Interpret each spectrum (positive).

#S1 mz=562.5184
m/z 252.270: 0.20; 264.268: 1.00 C18H34N+; 265.273: 0.31; 281.294: 0.23; 282.279: 0.82 C18H36NO+; 283.286: 0.13; 310.312: 0.82; 327.343: 0.20; 544.509: 0.81; 545.507: 0.27; 559.381: 0.64; 559.514: 0.13; 560.381: 0.15; 560.528: 0.12.
ID: Lipid: Cer 18:1;O2/18:2 (C36H67NO3, [M+H]+). Double-bond positions are not determined. Retention 569 s.

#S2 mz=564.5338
m/z 252.263: 0.07; 262.255: 0.11; 264.266: 0.83 C18H34N+; 265.276: 0.14; 282.276: 0.32; 283.279: 0.10; 310.306: 0.10; 516.506: 0.07; 528.514: 0.12 C36H66NO+ (loss of 2 H2O); 546.525: 1.00; 547.532: 0.32; 561.334: 0.36; 562.325: 0.40; 562.399: 0.06.
ID: Head-group and chain ions give ceramide: Cer 18:1;O2/18:1, C36H69NO3, [M+H]+. Retention 597 s.

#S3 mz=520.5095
m/z 81.031: 0.08; 83.059: 0.08; 175.150: 0.09; 252.263: 0.26; 264.267: 1.00 C18H34N+; 265.273: 0.18; 282.278: 0.30 C18H36NO+; 453.163: 0.10; 479.332: 0.31; 502.057: 0.08; 502.493: 0.19 C34H64NO+ (loss of H2O); 517.331: 0.31; 518.394: 0.11; 520.506: 0.42 C34H66NO2+ precursor.
ID: Ion formula C34H66NO2+; adduct and structure open. Likely class: Sphingolipids. Estimated probability 0.99. Retention 594 s.

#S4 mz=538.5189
m/z 252.267: 0.17 C17H34N+; 264.267: 1.00 C18H34N+; 265.271: 0.23; 282.280: 0.39; 283.283: 0.10; 299.303: 0.08; 479.324: 0.08; 490.490: 0.10; 502.492: 0.09; 503.496: 0.05; 520.510: 0.77; 521.514: 0.32; 535.288: 0.09; 536.346: 0.07.
ID: Cer 18:1;O2/16:0, C34H67NO3, [M+H]+; ceramide by its class-specific fragments. Retention 592 s.

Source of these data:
Organism: Homo sapiens
Instrument: maXis
Preparation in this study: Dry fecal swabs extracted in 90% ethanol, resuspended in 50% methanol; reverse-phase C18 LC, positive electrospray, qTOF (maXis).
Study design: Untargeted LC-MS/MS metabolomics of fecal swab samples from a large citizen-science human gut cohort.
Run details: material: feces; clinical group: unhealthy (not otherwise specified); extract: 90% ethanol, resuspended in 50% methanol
Study: AmericanGut3K dataset
